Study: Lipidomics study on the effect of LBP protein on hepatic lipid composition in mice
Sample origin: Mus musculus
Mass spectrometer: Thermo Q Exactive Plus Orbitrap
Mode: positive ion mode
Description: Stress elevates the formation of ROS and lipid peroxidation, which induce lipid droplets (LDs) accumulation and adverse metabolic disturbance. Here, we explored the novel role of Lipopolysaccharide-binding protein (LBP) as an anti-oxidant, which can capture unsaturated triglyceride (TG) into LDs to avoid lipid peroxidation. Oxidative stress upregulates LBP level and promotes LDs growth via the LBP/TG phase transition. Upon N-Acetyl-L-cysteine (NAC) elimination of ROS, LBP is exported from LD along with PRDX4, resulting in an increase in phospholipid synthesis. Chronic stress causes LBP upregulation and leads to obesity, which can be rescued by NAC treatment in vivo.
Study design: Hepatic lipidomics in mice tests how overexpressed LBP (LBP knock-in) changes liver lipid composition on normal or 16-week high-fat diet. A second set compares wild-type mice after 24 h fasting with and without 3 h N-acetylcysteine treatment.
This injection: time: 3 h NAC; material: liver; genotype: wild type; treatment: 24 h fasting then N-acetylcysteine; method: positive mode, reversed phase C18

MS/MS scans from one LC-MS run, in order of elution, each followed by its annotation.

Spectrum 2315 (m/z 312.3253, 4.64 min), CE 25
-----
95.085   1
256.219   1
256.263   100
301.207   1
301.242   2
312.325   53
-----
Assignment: The ion is C20H42NO+. (p = 0.98).
Fragment ions: m/z 256.263 C16H34NO+; m/z 312.325 precursor

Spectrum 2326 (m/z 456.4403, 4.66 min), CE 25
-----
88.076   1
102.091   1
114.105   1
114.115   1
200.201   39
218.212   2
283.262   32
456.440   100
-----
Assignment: Formula C28H57NO3 ([M+H]+), rings plus double bonds: 1. No structure assigned.
Fragment ions: m/z 200.201 C12H26NO+; m/z 218.212 C12H28NO2+; m/z 283.262 C18H35O2+; m/z 456.440 precursor

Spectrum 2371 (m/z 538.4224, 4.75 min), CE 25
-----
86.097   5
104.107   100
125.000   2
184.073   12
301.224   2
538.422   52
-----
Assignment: The ion is C28H61NO6P+. (p = 1.00).
Fragment ions: m/z 86.097 C5H12N+; m/z 104.107 C5H14NO+; m/z 184.073 C5H15NO4P+; m/z 538.422 precursor

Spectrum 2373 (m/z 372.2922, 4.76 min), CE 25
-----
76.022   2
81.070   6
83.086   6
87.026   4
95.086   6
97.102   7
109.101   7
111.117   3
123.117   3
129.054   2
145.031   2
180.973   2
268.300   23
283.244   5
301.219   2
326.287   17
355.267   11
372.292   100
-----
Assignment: Likely formula C21H41NO2S ([M+H]+, ion C21H42NO2S+). (p = 0.96).
Fragment ions: m/z 76.022 C2H6NS+; m/z 81.070 C6H9+; m/z 83.086 C6H11+; m/z 87.026 C4H7S+; m/z 95.086 C7H11+; m/z 97.102 C7H13+; m/z 109.101 C8H13+; m/z 111.117 C8H15+; m/z 123.117 C9H15+; m/z 145.031 C6H9O2S+; m/z 268.300 C18H38N+; m/z 301.219 C17H33O2S+; m/z 326.287 C20H40NS+; m/z 355.267 C21H39O2S+; m/z 372.292 precursor
Possible structures for C21H41NO2S [M+H]+ (probability): CCCCCCCCCCCCCCCCCC1NC(C(=O)O)CS1 (in silico) (22%); not listed (78%)

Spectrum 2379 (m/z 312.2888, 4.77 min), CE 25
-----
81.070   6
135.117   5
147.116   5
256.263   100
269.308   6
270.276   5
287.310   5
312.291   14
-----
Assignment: The ion is C19H38NO2+. (p = 1.00).
Fragment ions: m/z 81.070 C6H9+; m/z 135.117 C10H15+; m/z 256.263 C16H34NO+; m/z 312.291 precursor

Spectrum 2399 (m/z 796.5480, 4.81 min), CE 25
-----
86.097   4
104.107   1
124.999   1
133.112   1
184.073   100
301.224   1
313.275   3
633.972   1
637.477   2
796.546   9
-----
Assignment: Likely formula C44H78NO9P ([M+H]+, ion C44H79NO9P+). (p = 0.96).
Fragment ions: m/z 184.073 C5H15NO4P+; m/z 796.546 precursor

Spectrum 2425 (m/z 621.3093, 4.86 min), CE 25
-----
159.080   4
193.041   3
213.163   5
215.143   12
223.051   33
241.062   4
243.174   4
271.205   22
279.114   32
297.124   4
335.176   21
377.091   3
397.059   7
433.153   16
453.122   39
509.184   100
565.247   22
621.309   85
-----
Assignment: Likely formula C33H50O7P2 ([M+H]+, ion C33H51O7P2+). (p = 0.96).
Fragment ions: m/z 159.080 C11H11O+; m/z 213.163 C16H21+; m/z 215.143 C15H19O+; m/z 223.051 C11H12O3P+; m/z 241.062 C11H14O4P+; m/z 243.174 C17H23O+; m/z 271.205 C19H27O+; m/z 397.059 C17H19O7P2+; m/z 433.153 C19H31O7P2+; m/z 453.122 C21H27O7P2+; m/z 509.184 C25H35O7P2+; m/z 565.247 C29H43O7P2+; m/z 621.309 precursor
Possible structures for C33H50O7P2 [M+H]+ (probability): CC(C)(C)c1ccc(OP2OCC3(CO2)COP(=O)(Oc2ccc(C(C)(C)C)cc2C(C)(C)C)OC3)c(C(C)(C)C)c1 (30%); CC(C)(C)c1ccc(OP2(=O)OCC3(CO2)COP(=O)(c2ccc(C(C)(C)C)cc2C(C)(C)C)OC3)c(C(C)(C)C)c1 (in silico) (4%); not listed (66%)

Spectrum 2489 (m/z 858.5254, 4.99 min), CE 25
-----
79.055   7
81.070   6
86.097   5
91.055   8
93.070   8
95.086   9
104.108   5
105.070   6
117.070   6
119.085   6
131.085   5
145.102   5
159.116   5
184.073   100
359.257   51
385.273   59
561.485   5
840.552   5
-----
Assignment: Likely formula C48H76NO10P ([M+H]+, ion C48H77NO10P+). Likely class: Glycerophospholipids. (p = 0.96).
Fragment ions: m/z 79.055 C6H7+; m/z 81.070 C6H9+; m/z 86.097 C5H12N+; m/z 91.055 C7H7+; m/z 93.070 C7H9+; m/z 95.086 C7H11+; m/z 105.070 C8H9+; m/z 117.070 C9H9+; m/z 119.085 C9H11+; m/z 131.085 C10H11+; m/z 145.102 C11H13+; m/z 184.073 C5H15NO4P+

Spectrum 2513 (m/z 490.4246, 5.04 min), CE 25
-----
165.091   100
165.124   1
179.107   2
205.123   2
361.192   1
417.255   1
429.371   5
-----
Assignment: The ion is C31H56NO3+. (p = 0.96).
Fragment ions: m/z 165.091 C10H13O2+

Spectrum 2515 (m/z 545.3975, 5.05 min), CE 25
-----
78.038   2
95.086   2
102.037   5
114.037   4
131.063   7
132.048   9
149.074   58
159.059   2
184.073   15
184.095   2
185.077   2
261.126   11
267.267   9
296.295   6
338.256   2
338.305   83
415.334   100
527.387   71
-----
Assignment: Likely formula C29H56N2O5S ([M+H]+, ion C29H57N2O5S+). Likely class: Fatty Acyls. (p = 0.93).
Fragment ions: m/z 102.037 C4H8NS+; m/z 114.037 C5H8NS+; m/z 131.063 C5H11N2S+; m/z 132.048 C5H10NOS+; m/z 149.074 C5H13N2OS+; m/z 184.073 C9H12O4+•; m/z 261.126 C11H21N2O3S+; m/z 296.295 C19H38NO+; m/z 338.305 C21H40NO2+; m/z 527.387 C29H55N2O4S+
Possible structures for C29H56N2O5S [M+H]+ (probability): CCCCCCCCCCCCCCCCCC(=O)SCCNC(=O)CCNC(=O)C(O)C(C)(C)CO (in silico) (21%); not listed (79%)

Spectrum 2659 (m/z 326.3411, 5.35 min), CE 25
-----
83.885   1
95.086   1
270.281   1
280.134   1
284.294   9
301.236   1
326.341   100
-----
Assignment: The ion is C21H44NO+. (p = 0.92).
Fragment ions: m/z 95.086 C7H11+; m/z 270.281 C17H36NO+; m/z 284.294 C18H38NO+; m/z 326.341 precursor
Possible structures for C21H43NO [M+H]+ (probability): N-propan-2-yloctadecanamide, CCCCCCCCCCCCCCCCCC(=O)NC(C)C (10%); 16-methyl-N-propan-2-ylheptadecanamide, CC(C)CCCCCCCCCCCCCCC(=O)NC(C)C (3%); not listed (87%)

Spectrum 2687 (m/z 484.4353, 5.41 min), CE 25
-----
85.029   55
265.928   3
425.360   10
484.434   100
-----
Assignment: The ion is C29H58NO4+. Likely class: Fatty Acyls. (p = 0.95).
Fragment ions: m/z 85.029 C4H5O2+; m/z 484.434 precursor
